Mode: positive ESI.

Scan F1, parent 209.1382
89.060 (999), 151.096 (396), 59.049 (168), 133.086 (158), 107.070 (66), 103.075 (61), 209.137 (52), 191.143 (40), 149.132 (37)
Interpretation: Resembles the [M+H]+ spectrum of Tetraethyleneglycol monobutyl ether (CCCCOCCOCCOCCOCCO, m/z 251.1853); the precursor differs by -C3H6. So [M+H]+ of C9H20O5. The scaffold is a hypothesis. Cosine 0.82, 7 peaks. Eluted at 398 s.
Peaks: m/z 59.049 C3H7O+; m/z 89.060 C4H9O2+; m/z 103.075 C5H11O2+; m/z 107.070 C4H11O3+; m/z 133.086 C6H13O3+ loss of C3H8O2; m/z 151.096 C6H15O4+ loss of C3H6O; m/z 209.137 C9H21O5+ precursor

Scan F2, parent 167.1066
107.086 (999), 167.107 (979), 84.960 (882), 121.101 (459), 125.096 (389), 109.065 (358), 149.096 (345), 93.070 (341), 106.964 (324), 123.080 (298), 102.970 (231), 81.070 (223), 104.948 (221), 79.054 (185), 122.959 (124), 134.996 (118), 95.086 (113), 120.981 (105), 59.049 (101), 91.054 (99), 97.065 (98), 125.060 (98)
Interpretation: Ion formula C10H15O2+; adduct and structure open. Confidence 1.00. Eluted at 398 s.
Peaks: m/z 59.049 C3H7O+; m/z 79.054 C6H7+ loss of C4H8O2; m/z 81.070 C6H9+ loss of C4H6O2; m/z 91.054 C7H7+ loss of C3H8O2; m/z 93.070 C7H9+ loss of C3H6O2; m/z 95.086 C7H11+ loss of C3H4O2; m/z 97.065 C6H9O+ loss of C4H6O; m/z 107.086 C8H11+ loss of C2H4O2; m/z 109.065 C7H9O+ loss of C3H6O; m/z 121.101 C9H13+ loss of CH2O2; m/z 123.080 C8H11O+ loss of C2H4O; m/z 125.060 C7H9O2+ loss of C3H6; m/z 125.096 C8H13O+ loss of C2H2O; m/z 149.096 C10H13O+ loss of H2O; m/z 167.107 C10H15O2+ precursor

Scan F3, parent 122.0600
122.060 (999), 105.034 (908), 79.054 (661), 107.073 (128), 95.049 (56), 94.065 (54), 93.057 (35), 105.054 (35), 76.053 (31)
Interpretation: Ion formula C7H8NO+; adduct and structure open. Likely class: Benzene and substituted derivatives. Confidence 1.00. Eluted at 400 s.
Peaks: m/z 79.054 C6H7+ loss of HNCO; m/z 94.065 C6H8N+ loss of CO; m/z 95.049 C6H7O+ loss of HCN; m/z 105.034 C7H5O+ loss of NH3; m/z 122.060 C7H8NO+ precursor

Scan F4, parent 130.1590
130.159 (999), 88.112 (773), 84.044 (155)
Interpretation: Ion formula C8H20N+; adduct and structure open. Likely class: Organonitrogen compounds. Confidence 1.00. Eluted at 400 s.
Peaks: m/z 88.112 C5H14N+ loss of C3H6; m/z 130.159 C8H20N+ precursor

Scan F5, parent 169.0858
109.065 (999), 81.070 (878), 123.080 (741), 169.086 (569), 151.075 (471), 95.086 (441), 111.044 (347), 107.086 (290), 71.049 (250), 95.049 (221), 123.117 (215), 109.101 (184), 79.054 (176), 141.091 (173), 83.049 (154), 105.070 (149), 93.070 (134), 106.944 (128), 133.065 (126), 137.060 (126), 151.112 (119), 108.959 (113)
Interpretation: Ion formula C9H13O3+; adduct and structure open. Confidence 1.00. Eluted at 402 s.
Structure candidates for C9H12O3 [M+H]+, most likely first: 3-methyl-2-(3-oxobutyl)-2H-furan-5-one, CC(=O)CCC1OC(=O)C=C1C 0.18; Epoxyoxophorone, CC1(C)CC(=O)C2OC2(C)C1=O 0.04; 2-(3-oxobutyl)cyclopentane-1,3-dione, CC(=O)CCC1C(=O)CCC1=O 0.03; CC(=O)CCC1=C(C)COC1=O (in silico) 0.03; none of these 0.72
Peaks: m/z 71.049 C4H7O+ loss of C5H6O2; m/z 79.054 C6H7+ loss of C3H6O3; m/z 81.070 C6H9+ loss of C3H4O3; m/z 83.049 C5H7O+ loss of C4H6O2; m/z 93.070 C7H9+ loss of C2H4O3; m/z 95.049 C6H7O+ loss of C3H6O2; m/z 95.086 C7H11+ loss of C2H2O3; m/z 105.070 C8H9+ loss of CH2O2 + H2O; m/z 107.086 C8H11+ loss of CH2O3; m/z 109.065 C7H9O+ loss of C2H4O2; m/z 111.044 C6H7O2+ loss of C3H6O; m/z 123.080 C8H11O+ loss of CH2O2; m/z 133.065 C9H9O+ loss of 2 H2O; m/z 137.060 C8H9O2+ loss of CH4O; m/z 141.091 C8H13O2+ loss of CO; m/z 151.075 C9H11O2+ loss of H2O; m/z 169.086 C9H13O3+ precursor

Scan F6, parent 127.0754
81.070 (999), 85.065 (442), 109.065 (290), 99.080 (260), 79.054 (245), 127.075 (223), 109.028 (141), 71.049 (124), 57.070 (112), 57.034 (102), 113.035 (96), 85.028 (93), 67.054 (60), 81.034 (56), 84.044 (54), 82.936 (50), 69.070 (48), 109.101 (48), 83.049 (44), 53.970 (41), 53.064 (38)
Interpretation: Ion formula C7H11O2+; adduct and structure open. Confidence 1.00. Eluted at 403 s.
Peaks: m/z 57.034 C3H5O+ loss of C4H6O; m/z 57.070 C4H9+ loss of C3H2O2; m/z 67.054 C5H7+ loss of C2H4O2; m/z 69.070 C5H9+ loss of C2H2O2; m/z 71.049 C4H7O+ loss of C3H4O; m/z 79.054 C6H7+ loss of CH4O2; m/z 81.034 C5H5O+ loss of C2H6O; m/z 81.070 C6H9+ loss of CH2O2; m/z 83.049 C5H7O+ loss of C2H4O; m/z 85.028 C4H5O2+ loss of C3H6; m/z 85.065 C5H9O+ loss of C2H2O; m/z 99.080 C6H11O+ loss of CO; m/z 109.065 C7H9O+ loss of H2O; m/z 127.075 C7H11O2+ precursor

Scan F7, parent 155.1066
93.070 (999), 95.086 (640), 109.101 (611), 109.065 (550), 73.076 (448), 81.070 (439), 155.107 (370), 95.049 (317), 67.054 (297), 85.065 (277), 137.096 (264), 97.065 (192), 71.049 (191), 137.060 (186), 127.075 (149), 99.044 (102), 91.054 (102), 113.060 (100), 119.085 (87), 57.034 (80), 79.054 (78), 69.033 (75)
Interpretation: Ion C9H15O2+, likely [M+H]+ of C9H14O2; structure open. Confidence 0.82. Eluted at 404 s.
Peaks: m/z 57.034 C3H5O+ loss of C6H10O; m/z 67.054 C5H7+ loss of C4H8O2; m/z 69.033 C4H5O+ loss of C5H10O; m/z 71.049 C4H7O+ loss of C5H8O; m/z 79.054 C6H7+ loss of C3H8O2; m/z 81.070 C6H9+ loss of C3H6O2; m/z 85.065 C5H9O+ loss of C4H6O; m/z 91.054 C7H7+ loss of C2H8O2; m/z 93.070 C7H9+ loss of C2H6O2; m/z 95.049 C6H7O+ loss of C3H8O; m/z 95.086 C7H11+ loss of C2H4O2; m/z 97.065 C6H9O+ loss of C3H6O; m/z 99.044 C5H7O2+ loss of C4H8; m/z 109.065 C7H9O+ loss of C2H6O; m/z 109.101 C8H13+ loss of CH2O2; m/z 113.060 C6H9O2+ loss of C3H6; m/z 119.085 C9H11+ loss of 2 H2O; m/z 127.075 C7H11O2+ loss of C2H4; m/z 137.096 C9H13O+ loss of H2O; m/z 155.107 C9H15O2+ precursor

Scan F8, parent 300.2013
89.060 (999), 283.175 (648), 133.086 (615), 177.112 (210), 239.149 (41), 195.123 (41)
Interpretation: Hexaethylene glycol, OCCOCCOCCOCCOCCOCCO; C12H26O7, [M+NH4]+. No standard was run. Likely class: Organooxygen compounds. Confidence 0.95. Eluted at 406 s.
Structure candidates for C12H26O7 [M+NH4]+, most likely first: Hexaethylene glycol, OCCOCCOCCOCCOCCOCCO 0.95; none of these 0.05
Peaks: m/z 89.060 C4H9O2+ (*CCOCCO); m/z 133.086 C6H13O3+ (*CCOCCOCCO); m/z 195.123 C8H19O5+ (*OCCOCCOCCOCCO); m/z 239.149 C10H23O6+ (*OCCOCCOCCOCCOCCO); m/z 283.175 C12H27O7+ loss of NH3

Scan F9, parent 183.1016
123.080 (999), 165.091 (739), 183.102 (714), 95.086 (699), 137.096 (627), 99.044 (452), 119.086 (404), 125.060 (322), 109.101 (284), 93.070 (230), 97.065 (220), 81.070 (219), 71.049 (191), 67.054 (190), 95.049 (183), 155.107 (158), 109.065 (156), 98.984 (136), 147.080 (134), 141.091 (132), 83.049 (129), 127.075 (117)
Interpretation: Ion formula C10H15O3+; adduct and structure open. Confidence 1.00. Eluted at 412 s.
Peaks: m/z 67.054 C5H7+; m/z 71.049 C4H7O+; m/z 81.070 C6H9+; m/z 83.049 C5H7O+; m/z 93.070 C7H9+ loss of C3H6O3; m/z 95.049 C6H7O+ loss of C4H8O2; m/z 95.086 C7H11+ loss of C3H4O3; m/z 97.065 C6H9O+ loss of C4H6O2; m/z 99.044 C5H7O2+ loss of C5H8O; m/z 109.065 C7H9O+ loss of C3H6O2; m/z 109.101 C8H13+ loss of C2H2O3; m/z 119.086 C9H11+ loss of CH2O2 + H2O; m/z 123.080 C8H11O+ loss of C2H4O2; m/z 125.060 C7H9O2+ loss of C3H6O; m/z 127.075 C7H11O2+ loss of C3H4O; m/z 137.096 C9H13O+ loss of CH2O2; m/z 141.091 C8H13O2+ loss of C2H2O; m/z 147.080 C10H11O+ loss of 2 H2O; m/z 155.107 C9H15O2+ loss of CO; m/z 165.091 C10H13O2+ loss of H2O; m/z 183.102 C10H15O3+ precursor

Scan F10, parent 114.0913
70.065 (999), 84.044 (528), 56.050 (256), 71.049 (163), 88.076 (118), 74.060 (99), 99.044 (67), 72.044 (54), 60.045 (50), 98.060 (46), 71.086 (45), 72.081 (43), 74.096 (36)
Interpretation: Ion formula C6H12NO+; adduct and structure open. Confidence 1.00. Eluted at 413 s.
Peaks: m/z 56.050 C3H6N+ loss of C3H6O; m/z 60.045 C2H6NO+ loss of C4H6; m/z 70.065 C4H8N+ loss of C2H4O; m/z 71.049 C4H7O+ loss of C2H5N; m/z 71.086 C5H11+ loss of HNCO; m/z 72.044 C3H6NO+ loss of C3H6; m/z 72.081 C4H10N+ loss of C2H2O; m/z 74.060 C3H8NO+ loss of C3H4; m/z 84.044 C4H6NO+ loss of C2H6; m/z 88.076 C4H10NO+ loss of C2H2; m/z 98.060 C5H8NO+ loss of CH4

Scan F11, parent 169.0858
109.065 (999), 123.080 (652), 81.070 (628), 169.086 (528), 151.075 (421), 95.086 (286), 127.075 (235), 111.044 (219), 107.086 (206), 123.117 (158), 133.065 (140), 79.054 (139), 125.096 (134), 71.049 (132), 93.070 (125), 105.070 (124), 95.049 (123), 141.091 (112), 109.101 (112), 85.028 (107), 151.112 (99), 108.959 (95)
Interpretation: Ion formula C9H13O3+; adduct and structure open. Confidence 1.00. Eluted at 414 s.
Peaks: m/z 71.049 C4H7O+ loss of C5H6O2; m/z 79.054 C6H7+ loss of C3H6O3; m/z 81.070 C6H9+ loss of C3H4O3; m/z 85.028 C4H5O2+ loss of C5H8O; m/z 93.070 C7H9+ loss of C2H4O3; m/z 95.049 C6H7O+ loss of C3H6O2; m/z 95.086 C7H11+ loss of C2H2O3; m/z 105.070 C8H9+ loss of CH2O2 + H2O; m/z 107.086 C8H11+ loss of CH2O3; m/z 109.065 C7H9O+ loss of C2H4O2; m/z 111.044 C6H7O2+ loss of C3H6O; m/z 123.080 C8H11O+ loss of CH2O2; m/z 125.096 C8H13O+ loss of CO2; m/z 127.075 C7H11O2+ loss of C2H2O; m/z 133.065 C9H9O+ loss of 2 H2O; m/z 141.091 C8H13O2+ loss of CO; m/z 151.075 C9H11O2+ loss of H2O; m/z 169.086 C9H13O3+ precursor

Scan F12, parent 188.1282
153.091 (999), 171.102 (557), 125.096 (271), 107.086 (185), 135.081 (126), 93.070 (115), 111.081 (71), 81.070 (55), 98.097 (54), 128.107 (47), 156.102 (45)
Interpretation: Ion formula C9H18NO3+; adduct and structure open. Likely class: Lactones. Confidence 1.00. Eluted at 415 s.
Peaks: m/z 81.070 C6H9+; m/z 93.070 C7H9+ loss of C2H9NO3; m/z 107.086 C8H11+ loss of CH7NO3; m/z 111.081 C7H11O+ loss of C2H7NO2; m/z 125.096 C8H13O+ loss of CH5NO2; m/z 135.081 C9H11O+ loss of 2 H2O + NH3; m/z 153.091 C9H13O2+ loss of H2O + NH3; m/z 156.102 C8H14NO2+ loss of CH4O; m/z 171.102 C9H15O3+ loss of NH3

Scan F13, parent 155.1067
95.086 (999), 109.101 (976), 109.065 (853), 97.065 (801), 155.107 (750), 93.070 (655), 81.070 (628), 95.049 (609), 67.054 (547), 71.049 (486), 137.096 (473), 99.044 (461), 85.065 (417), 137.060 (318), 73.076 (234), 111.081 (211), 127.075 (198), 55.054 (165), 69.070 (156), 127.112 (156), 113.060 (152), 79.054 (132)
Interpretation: Ion formula C9H15O2+; adduct and structure open. Confidence 1.00. May be an in-source fragment of F9. Eluted at 415 s.
Peaks: m/z 55.054 C4H7+; m/z 67.054 C5H7+ loss of C4H8O2; m/z 69.070 C5H9+ loss of C4H6O2; m/z 71.049 C4H7O+ loss of C5H8O; m/z 79.054 C6H7+ loss of C3H8O2; m/z 81.070 C6H9+ loss of C3H6O2; m/z 85.065 C5H9O+ loss of C4H6O; m/z 93.070 C7H9+ loss of C2H6O2; m/z 95.049 C6H7O+ loss of C3H8O; m/z 95.086 C7H11+ loss of C2H4O2; m/z 97.065 C6H9O+ loss of C3H6O; m/z 99.044 C5H7O2+ loss of C4H8; m/z 109.065 C7H9O+ loss of C2H6O; m/z 109.101 C8H13+ loss of CH2O2; m/z 111.081 C7H11O+ loss of C2H4O; m/z 113.060 C6H9O2+ loss of C3H6; m/z 127.075 C7H11O2+ loss of C2H4; m/z 127.112 C8H15O+ loss of CO; m/z 137.096 C9H13O+ loss of H2O; m/z 155.107 C9H15O2+ precursor

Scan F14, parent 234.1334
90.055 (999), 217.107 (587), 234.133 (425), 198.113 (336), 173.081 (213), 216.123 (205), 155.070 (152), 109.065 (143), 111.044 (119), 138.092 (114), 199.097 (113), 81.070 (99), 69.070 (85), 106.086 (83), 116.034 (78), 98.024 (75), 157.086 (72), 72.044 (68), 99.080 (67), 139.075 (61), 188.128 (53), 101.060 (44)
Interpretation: Ion formula C10H20NO5+; adduct and structure open. Confidence 1.00. Eluted at 416 s.
Peaks: m/z 69.070 C5H9+; m/z 72.044 C3H6NO+; m/z 81.070 C6H9+; m/z 90.055 C3H8NO2+; m/z 98.024 C4H4NO2+; m/z 99.080 C6H11O+; m/z 101.060 C5H9O2+; m/z 106.086 C4H12NO2+; m/z 109.065 C7H9O+; m/z 111.044 C6H7O2+; m/z 116.034 C4H6NO3+; m/z 138.092 C8H12NO+ loss of C2H8O4; m/z 139.075 C8H11O2+ loss of C2H9NO3; m/z 155.070 C8H11O3+ loss of C2H9NO2; m/z 157.086 C8H13O3+ loss of C2H7NO2; m/z 173.081 C8H13O4+ loss of C2H7NO; m/z 188.128 C9H18NO3+ loss of CH2O2; m/z 198.113 C10H16NO3+ loss of 2 H2O; m/z 199.097 C10H15O4+ loss of H2O + NH3; m/z 216.123 C10H18NO4+ loss of H2O; m/z 217.107 C10H17O5+ loss of NH3; m/z 234.133 C10H20NO5+ precursor

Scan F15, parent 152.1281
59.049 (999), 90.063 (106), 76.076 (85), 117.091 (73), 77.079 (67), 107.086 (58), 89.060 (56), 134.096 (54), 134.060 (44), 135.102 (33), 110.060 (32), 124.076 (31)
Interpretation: Ion C6H18NO3+, likely [M+NH4]+ of C6H14O3; structure open. Likely class: Organooxygen compounds. Confidence 0.98. Eluted at 418 s.
Structure candidates for C6H14O3 [M+NH4]+, most likely first: 1,1'-oxydi-2-propanol, CC(O)COCC(C)O 0.04; poly(propylene glycol) macromolecule, CC(O)COC(C)CO 0.04; 2-(1-hydroxypropan-2-yloxy)propan-1-ol, CC(CO)OC(C)CO 0.03; none of these 0.89
Peaks: m/z 59.049 C3H7O+ loss of C3H11NO2; m/z 89.060 C4H9O2+ loss of C2H9NO; m/z 117.091 C6H13O2+ loss of H2O + NH3

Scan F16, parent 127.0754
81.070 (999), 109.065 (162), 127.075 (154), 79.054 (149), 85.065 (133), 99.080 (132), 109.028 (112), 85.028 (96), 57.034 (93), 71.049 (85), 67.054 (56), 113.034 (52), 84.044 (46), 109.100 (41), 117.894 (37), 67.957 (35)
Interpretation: Ion C7H11O2+, likely [M+H]+ of C7H10O2; structure open. Confidence 0.87. Eluted at 420 s.
Structure candidates for C7H10O2 [M+H]+, most likely first: 2-methylhex-2-enedial, CC(C=O)=CCCC=O 0.11; none of these 0.89
Peaks: m/z 57.034 C3H5O+ loss of C4H6O; m/z 67.054 C5H7+ loss of C2H4O2; m/z 71.049 C4H7O+ loss of C3H4O; m/z 79.054 C6H7+ loss of CH4O2; m/z 81.070 C6H9+ loss of CH2O2; m/z 85.028 C4H5O2+ loss of C3H6; m/z 85.065 C5H9O+ loss of C2H2O; m/z 99.080 C6H11O+ loss of CO; m/z 109.065 C7H9O+ loss of H2O; m/z 127.075 C7H11O2+ precursor

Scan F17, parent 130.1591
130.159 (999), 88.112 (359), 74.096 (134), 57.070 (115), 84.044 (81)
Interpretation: Ion formula C8H20N+; adduct and structure open. Likely class: Organonitrogen compounds. Confidence 1.00. Eluted at 422 s.
Peaks: m/z 57.070 C4H9+ loss of C4H11N; m/z 74.096 C4H12N+ loss of C4H8; m/z 88.112 C5H14N+ loss of C3H6; m/z 130.159 C8H20N+ precursor

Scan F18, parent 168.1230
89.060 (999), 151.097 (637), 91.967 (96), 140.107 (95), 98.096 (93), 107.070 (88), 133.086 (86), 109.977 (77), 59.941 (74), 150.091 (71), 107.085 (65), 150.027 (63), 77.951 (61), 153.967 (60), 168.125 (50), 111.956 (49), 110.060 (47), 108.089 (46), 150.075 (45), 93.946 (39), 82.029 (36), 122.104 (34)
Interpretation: Ion C6H18NO4+, likely [M+NH4]+ of C6H14O4; structure open. Likely class: Organooxygen compounds. Confidence 0.97. Eluted at 426 s.
Structure candidates for C6H14O4 [M+NH4]+, most likely first: Triethylene glycol, OCCOCCOCCO 0.63; none of these 0.37
Peaks: m/z 89.060 C4H9O2+ loss of C2H9NO2; m/z 107.070 C4H11O3+ loss of C2H7NO; m/z 133.086 C6H13O3+ loss of H2O + NH3; m/z 151.097 C6H15O4+ loss of NH3; m/z 168.125 C6H18NO4+ precursor

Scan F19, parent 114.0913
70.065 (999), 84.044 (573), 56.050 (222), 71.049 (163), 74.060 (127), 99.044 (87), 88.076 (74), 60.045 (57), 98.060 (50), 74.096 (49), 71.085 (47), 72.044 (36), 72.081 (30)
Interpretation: Ion formula C6H12NO+; adduct and structure open. Confidence 1.00. Eluted at 427 s.
Peaks: m/z 56.050 C3H6N+ loss of C3H6O; m/z 60.045 C2H6NO+ loss of C4H6; m/z 70.065 C4H8N+ loss of C2H4O; m/z 71.049 C4H7O+ loss of C2H5N; m/z 71.085 C5H11+ loss of HNCO; m/z 74.060 C3H8NO+ loss of C3H4; m/z 84.044 C4H6NO+ loss of C2H6; m/z 88.076 C4H10NO+ loss of C2H2; m/z 98.060 C5H8NO+ loss of CH4

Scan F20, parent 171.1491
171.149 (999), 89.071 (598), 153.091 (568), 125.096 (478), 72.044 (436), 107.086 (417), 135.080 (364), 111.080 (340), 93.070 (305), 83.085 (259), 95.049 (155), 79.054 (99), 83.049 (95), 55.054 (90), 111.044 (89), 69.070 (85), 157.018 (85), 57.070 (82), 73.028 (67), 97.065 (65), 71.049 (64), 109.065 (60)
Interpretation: Ion C9H19N2O+, likely [M+H]+ of C9H18N2O; structure open. Confidence 0.99. Eluted at 427 s.
Structure candidates for C9H18N2O [M+H]+, most likely first: 3-Cyclohexyl-1,1-dimethylurea, CN(C)C(=O)NC1CCCCC1 0.22; none of these 0.78
Peaks: m/z 55.054 C4H7+; m/z 57.070 C4H9+; m/z 69.070 C5H9+; m/z 71.049 C4H7O+; m/z 72.044 C3H6NO+ loss of C6H13N; m/z 79.054 C6H7+ loss of C3H12N2O; m/z 83.049 C5H7O+ loss of C4H12N2; m/z 83.085 C6H11+ loss of C3H8N2O; m/z 89.071 C3H9N2O+ loss of C6H10; m/z 93.070 C7H9+ loss of C2H10N2O; m/z 97.065 C6H9O+ loss of C3H10N2; m/z 107.086 C8H11+ loss of CH8N2O; m/z 111.080 C7H11O+ loss of C2H8N2; m/z 125.096 C8H13O+ loss of CH6N2; m/z 171.149 C9H19N2O+ precursor

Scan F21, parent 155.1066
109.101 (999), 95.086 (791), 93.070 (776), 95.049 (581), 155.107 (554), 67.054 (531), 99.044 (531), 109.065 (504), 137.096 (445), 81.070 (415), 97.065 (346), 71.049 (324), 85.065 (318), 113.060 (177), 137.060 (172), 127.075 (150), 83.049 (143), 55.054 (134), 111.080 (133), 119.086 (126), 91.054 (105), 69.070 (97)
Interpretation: Ion C9H15O2+, likely [M+H]+ of C9H14O2; structure open. Confidence 0.84. Eluted at 429 s.
Peaks: m/z 55.054 C4H7+; m/z 67.054 C5H7+ loss of C4H8O2; m/z 69.070 C5H9+ loss of C4H6O2; m/z 71.049 C4H7O+ loss of C5H8O; m/z 81.070 C6H9+ loss of C3H6O2; m/z 83.049 C5H7O+ loss of C4H8O; m/z 85.065 C5H9O+ loss of C4H6O; m/z 91.054 C7H7+ loss of C2H8O2; m/z 93.070 C7H9+ loss of C2H6O2; m/z 95.049 C6H7O+ loss of C3H8O; m/z 95.086 C7H11+ loss of C2H4O2; m/z 97.065 C6H9O+ loss of C3H6O; m/z 99.044 C5H7O2+ loss of C4H8; m/z 109.065 C7H9O+ loss of C2H6O; m/z 109.101 C8H13+ loss of CH2O2; m/z 111.080 C7H11O+ loss of C2H4O; m/z 113.060 C6H9O2+ loss of C3H6; m/z 119.086 C9H11+ loss of 2 H2O; m/z 127.075 C7H11O2+ loss of C2H4; m/z 137.096 C9H13O+ loss of H2O; m/z 155.107 C9H15O2+ precursor

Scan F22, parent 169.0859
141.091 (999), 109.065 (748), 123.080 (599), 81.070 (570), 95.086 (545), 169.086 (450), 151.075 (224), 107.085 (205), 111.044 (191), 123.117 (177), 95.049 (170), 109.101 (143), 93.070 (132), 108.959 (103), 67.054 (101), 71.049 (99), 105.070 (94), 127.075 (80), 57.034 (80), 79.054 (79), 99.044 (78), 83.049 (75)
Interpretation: Ion C9H13O3+, likely [M+H]+ of C9H12O3; structure open. Confidence 0.77. Eluted at 430 s.
Structure candidates for C9H12O3 [M+H]+, most likely first: Epoxyoxophorone, CC1(C)CC(=O)C2OC2(C)C1=O 0.27; 3-but-1-enyl-3-methyloxolane-2,5-dione, CCC=CC1(C)CC(=O)OC1=O 0.03; 8-oxaspiro[4.5]decane-7,9-dione, O=C1CC2(CCCC2)CC(=O)O1 0.03; 3-[(E)-pent-3-en-2-yl]oxolane-2,5-dione, CC=CC(C)C1CC(=O)OC1=O 0.03; none of these 0.64
Peaks: m/z 57.034 C3H5O+; m/z 67.054 C5H7+; m/z 71.049 C4H7O+ loss of C5H6O2; m/z 79.054 C6H7+ loss of C3H6O3; m/z 81.070 C6H9+ loss of C3H4O3; m/z 83.049 C5H7O+ loss of C4H6O2; m/z 93.070 C7H9+ loss of C2H4O3; m/z 95.049 C6H7O+ loss of C3H6O2; m/z 95.086 C7H11+ loss of C2H2O3; m/z 99.044 C5H7O2+ loss of C4H6O; m/z 105.070 C8H9+ loss of CH2O2 + H2O; m/z 107.085 C8H11+ loss of CH2O3; m/z 109.065 C7H9O+ loss of C2H4O2; m/z 111.044 C6H7O2+ loss of C3H6O; m/z 123.080 C8H11O+ loss of CH2O2; m/z 127.075 C7H11O2+ loss of C2H2O; m/z 141.091 C8H13O2+ loss of CO; m/z 151.075 C9H11O2+ loss of H2O; m/z 169.086 C9H13O3+ precursor

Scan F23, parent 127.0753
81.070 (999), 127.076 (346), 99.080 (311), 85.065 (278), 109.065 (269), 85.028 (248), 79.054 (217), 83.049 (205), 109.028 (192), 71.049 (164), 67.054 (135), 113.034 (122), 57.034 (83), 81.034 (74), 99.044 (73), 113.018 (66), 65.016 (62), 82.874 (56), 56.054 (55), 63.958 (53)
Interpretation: Ion formula C7H11O2+; adduct and structure open. Confidence 1.00. May be an in-source fragment of F21. Eluted at 431 s.
Peaks: m/z 57.034 C3H5O+ loss of C4H6O; m/z 67.054 C5H7+ loss of C2H4O2; m/z 71.049 C4H7O+ loss of C3H4O; m/z 79.054 C6H7+ loss of CH4O2; m/z 81.034 C5H5O+ loss of C2H6O; m/z 81.070 C6H9+ loss of CH2O2; m/z 83.049 C5H7O+ loss of C2H4O; m/z 85.028 C4H5O2+ loss of C3H6; m/z 85.065 C5H9O+ loss of C2H2O; m/z 99.044 C5H7O2+ loss of C2H4; m/z 99.080 C6H11O+ loss of CO; m/z 109.065 C7H9O+ loss of H2O; m/z 127.076 C7H11O2+ precursor

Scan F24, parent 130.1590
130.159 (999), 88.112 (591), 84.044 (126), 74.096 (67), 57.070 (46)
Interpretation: Ion formula C8H20N+; adduct and structure open. Likely class: Organonitrogen compounds. Confidence 1.00. Eluted at 433 s.
Peaks: m/z 57.070 C4H9+ loss of C4H11N; m/z 74.096 C4H12N+ loss of C4H8; m/z 88.112 C5H14N+ loss of C3H6; m/z 130.159 C8H20N+ precursor

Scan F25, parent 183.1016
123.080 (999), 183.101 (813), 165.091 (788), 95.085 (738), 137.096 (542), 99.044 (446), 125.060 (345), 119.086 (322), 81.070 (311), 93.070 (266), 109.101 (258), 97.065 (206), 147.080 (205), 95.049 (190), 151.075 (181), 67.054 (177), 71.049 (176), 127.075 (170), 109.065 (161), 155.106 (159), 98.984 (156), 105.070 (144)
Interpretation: Ion formula C10H15O3+; adduct and structure open. Confidence 1.00. Eluted at 434 s.
Peaks: m/z 67.054 C5H7+; m/z 71.049 C4H7O+; m/z 81.070 C6H9+; m/z 93.070 C7H9+ loss of C3H6O3; m/z 95.049 C6H7O+ loss of C4H8O2; m/z 95.085 C7H11+ loss of C3H4O3; m/z 97.065 C6H9O+ loss of C4H6O2; m/z 99.044 C5H7O2+ loss of C5H8O; m/z 105.070 C8H9+ loss of C2H6O3; m/z 109.065 C7H9O+ loss of C3H6O2; m/z 109.101 C8H13+ loss of C2H2O3; m/z 119.086 C9H11+ loss of CH2O2 + H2O; m/z 123.080 C8H11O+ loss of C2H4O2; m/z 125.060 C7H9O2+ loss of C3H6O; m/z 127.075 C7H11O2+ loss of C3H4O; m/z 137.096 C9H13O+ loss of CH2O2; m/z 147.080 C10H11O+ loss of 2 H2O; m/z 151.075 C9H11O2+ loss of CH4O; m/z 155.106 C9H15O2+ loss of CO; m/z 165.091 C10H13O2+ loss of H2O; m/z 183.101 C10H15O3+ precursor

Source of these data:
MS platform: Q Exactive HF
Method: reverse phase, positive mode, data dependent acquisition, Q Exactive HF
Run type: pooled QC
Title: Komagataella phaffii metabolites RP MeOH
